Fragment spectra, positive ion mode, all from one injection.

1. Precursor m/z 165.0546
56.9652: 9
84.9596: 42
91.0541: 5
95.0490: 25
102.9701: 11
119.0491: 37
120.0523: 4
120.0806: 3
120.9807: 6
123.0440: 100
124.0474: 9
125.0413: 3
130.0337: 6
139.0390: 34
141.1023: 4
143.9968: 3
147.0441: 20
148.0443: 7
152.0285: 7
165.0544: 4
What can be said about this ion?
Composition C9H9O3+; not identified further. It comes off at 22 s.
Peak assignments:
- 165.0544: precursor
- 147.0441: C9H7O2+ (H2O lost)
- 139.0390: C7H7O3+ (C2H2 lost)
- 123.0440: C7H7O2+ (C2H2O lost)
- 119.0491: C8H7O+ (CH2O2 lost)
- 95.0490: C6H7O+ (C3H2O2 lost)
- 91.0541: C7H7+ (C2H2O3 lost)

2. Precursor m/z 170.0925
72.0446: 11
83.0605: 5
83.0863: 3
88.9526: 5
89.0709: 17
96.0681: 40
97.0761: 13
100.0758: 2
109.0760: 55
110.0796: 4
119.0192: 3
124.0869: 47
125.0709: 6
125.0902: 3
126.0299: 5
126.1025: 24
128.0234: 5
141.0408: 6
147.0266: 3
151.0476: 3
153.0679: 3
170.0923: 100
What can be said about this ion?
C7H11N3O2, [M+H]+: 3-methylhistidine or an isomer (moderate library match). c1ncn(C)c1CC(N)C(=O)O Could also be 1-Methyl-L-histidine (Cn1cnc(CC(N)C(=O)O)c1). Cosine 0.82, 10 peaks. It comes off at 23 s.
Peak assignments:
- 170.0923: precursor
- 126.1025: C6H12N3+ (CO2 lost)
- 125.0709: C6H9N2O+ (CH3NO lost)
- 124.0869: C6H10N3+ (CH2O2 lost)
- 109.0760: C6H9N2+ (CH3NO2 lost)
- 97.0761: C5H9N2+ (C2H3NO2 lost)
- 83.0605: C4H7N2+ (C3H5NO2 lost)

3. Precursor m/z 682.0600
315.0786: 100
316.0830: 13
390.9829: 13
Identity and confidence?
Unassigned. It comes off at 24 s.

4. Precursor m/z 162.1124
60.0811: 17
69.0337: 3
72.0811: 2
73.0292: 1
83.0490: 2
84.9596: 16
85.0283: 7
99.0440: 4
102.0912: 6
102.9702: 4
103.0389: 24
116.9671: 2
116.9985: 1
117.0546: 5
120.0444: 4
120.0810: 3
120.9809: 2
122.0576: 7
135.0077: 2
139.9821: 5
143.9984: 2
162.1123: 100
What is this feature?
Composition C7H16NO3+; not identified further. It comes off at 30 s.
Peak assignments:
- 162.1123: precursor
- 117.0546: C5H9O3+ (C2H7N lost)
- 103.0389: C4H7O3+ (C3H9N lost)
- 102.0912: C5H12NO+ (C2H4O2 lost)
- 99.0440: C5H7O2+ (C2H9NO lost)
- 85.0283: C4H5O2+ (C3H11NO lost)
- 83.0490: C5H7O+ (C2H9NO2 lost)
- 73.0292: C3H5O2+ (C4H11NO lost)
- 72.0811: C4H10N+ (C3H6O3 lost)
- 69.0337: C4H5O+ (C3H11NO2 lost)
- 60.0811: C3H10N+

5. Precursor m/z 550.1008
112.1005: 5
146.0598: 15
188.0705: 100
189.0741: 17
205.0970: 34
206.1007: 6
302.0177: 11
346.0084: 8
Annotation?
Unassigned. It comes off at 41 s.

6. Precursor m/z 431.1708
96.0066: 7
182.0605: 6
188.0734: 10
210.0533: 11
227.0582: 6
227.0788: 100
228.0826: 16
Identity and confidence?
Composition C22H24N4NaO4+; not identified further. It comes off at 43 s.
Peak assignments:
- 227.0788: C11H12N2NaO2+
- 227.0582: C14H8N2Na+
- 210.0533: C11H9NNaO2+
- 182.0605: C12H8NO+

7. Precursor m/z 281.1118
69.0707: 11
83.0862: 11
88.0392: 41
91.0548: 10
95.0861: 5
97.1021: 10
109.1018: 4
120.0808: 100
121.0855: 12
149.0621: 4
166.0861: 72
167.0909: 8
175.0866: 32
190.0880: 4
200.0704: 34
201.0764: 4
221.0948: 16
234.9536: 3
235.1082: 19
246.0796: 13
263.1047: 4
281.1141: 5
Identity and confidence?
C13H16N2O5, seen as [M+H]+. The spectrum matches Asp-Phe, C(C(=O)O)C(N)C(O)=NC(Cc1ccccc1)C(=O)O (MSI level 2). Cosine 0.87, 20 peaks. It comes off at 46 s.
Peak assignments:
- 281.1141: precursor
- 235.1082: C12H15N2O3+ (CH2O2 lost)
- 200.0704: C12H10NO2+ (CH7NO3 lost)
- 175.0866: C10H11N2O+
- 166.0861: C9H12NO2+
- 120.0808: C8H10N+ phenylalanine immonium
- 91.0548: C7H7+ benzyl/tropylium
- 88.0392: C3H6NO2+

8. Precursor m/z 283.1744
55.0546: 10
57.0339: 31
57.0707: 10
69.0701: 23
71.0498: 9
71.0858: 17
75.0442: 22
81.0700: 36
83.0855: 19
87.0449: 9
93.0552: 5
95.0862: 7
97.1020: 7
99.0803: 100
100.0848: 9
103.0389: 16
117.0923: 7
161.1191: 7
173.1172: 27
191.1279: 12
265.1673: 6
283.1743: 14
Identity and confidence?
Likely formula C12H26O7 ([M+H]+, ion C12H27O7+). It comes off at 58 s.
Peak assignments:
- 283.1743: precursor
- 191.1279: C9H19O4+ (C3H8O3 lost)
- 173.1172: C9H17O3+
- 103.0389: C4H7O3+
- 99.0803: C6H11O+
- 97.1020: C7H13+
- 95.0862: C7H11+
- 93.0552: C3H9O3+
- 87.0449: C4H7O2+
- 83.0855: C6H11+
- 81.0700: C6H9+
- 75.0442: C3H7O2+
- 71.0858: C5H11+
- 71.0498: C4H7O+
- 69.0701: C5H9+
- 57.0707: C4H9+
- 57.0339: C3H5O+
- 55.0546: C4H7+
Structure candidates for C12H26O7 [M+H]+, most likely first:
- CCC(CO)(COCC(O)CO)COCC(O)CO (0.47)
- CCC(CO)(COC(CO)CO)COC(CO)CO (in silico) (0.04)
- something else (0.49)

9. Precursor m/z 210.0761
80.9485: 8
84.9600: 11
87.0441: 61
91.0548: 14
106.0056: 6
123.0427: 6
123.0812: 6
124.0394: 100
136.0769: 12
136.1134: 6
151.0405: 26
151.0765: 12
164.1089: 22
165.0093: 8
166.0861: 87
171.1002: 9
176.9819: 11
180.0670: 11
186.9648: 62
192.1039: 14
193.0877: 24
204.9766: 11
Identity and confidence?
Composition C10H12NO4+; not identified further. It comes off at 92 s.
Peak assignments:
- 166.0861: C9H12NO2+ (CO2 lost)
- 124.0394: C6H6NO2+ (C4H6O2 lost)
- 123.0812: C8H11O+ (C2HNO3 lost)
- 91.0548: C7H7+
- 87.0441: C4H7O2+

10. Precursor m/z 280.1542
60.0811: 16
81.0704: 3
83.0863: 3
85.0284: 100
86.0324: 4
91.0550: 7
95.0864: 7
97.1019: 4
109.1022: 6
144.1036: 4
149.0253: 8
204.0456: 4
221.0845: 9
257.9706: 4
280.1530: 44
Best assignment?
Composition C15H22NO4+; not identified further. It comes off at 98 s.
Peak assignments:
- 280.1530: precursor
- 95.0864: C7H11+
- 91.0550: C7H7+
- 85.0284: C4H5O2+
- 60.0811: C3H10N+

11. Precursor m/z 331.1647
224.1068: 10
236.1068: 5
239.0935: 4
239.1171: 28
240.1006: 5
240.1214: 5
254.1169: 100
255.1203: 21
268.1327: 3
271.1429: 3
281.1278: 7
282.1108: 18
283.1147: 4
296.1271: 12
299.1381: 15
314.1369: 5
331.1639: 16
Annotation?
Likely formula C18H22N2O4 ([M+H]+, ion C18H23N2O4+). It comes off at 107 s.
Peak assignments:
- 331.1639: precursor
- 314.1369: C18H20NO4+ (NH3 lost)
- 299.1381: C17H19N2O3+ (CH4O lost)
- 296.1271: C18H18NO3+ (H2O + NH3 lost)
- 282.1108: C17H16NO3+ (CH7NO lost)
- 281.1278: C17H17N2O2+ (CH6O2 lost)
- 254.1169: C16H16NO2+ (C2H7NO2 lost)
- 240.1006: C15H14NO2+ (C3H9NO2 lost)
- 239.1171: C15H15N2O+ (C3H8O3 lost)
- 236.1068: C16H14NO+ (C2H9NO3 lost)
- 224.1068: C15H14NO+

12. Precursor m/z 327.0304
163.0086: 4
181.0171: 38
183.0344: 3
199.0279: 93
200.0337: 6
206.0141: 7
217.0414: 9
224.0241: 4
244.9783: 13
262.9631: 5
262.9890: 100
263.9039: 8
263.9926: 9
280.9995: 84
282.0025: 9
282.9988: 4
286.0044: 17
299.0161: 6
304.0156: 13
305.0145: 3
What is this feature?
No confident match or formula. It comes off at 115 s.

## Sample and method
Source: Homo sapiens
MS platform: Q Exactive
Preparation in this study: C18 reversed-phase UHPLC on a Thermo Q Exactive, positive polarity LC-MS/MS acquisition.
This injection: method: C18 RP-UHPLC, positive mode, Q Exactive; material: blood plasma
Project: ONR HumanStudy
Keywords: Sleep
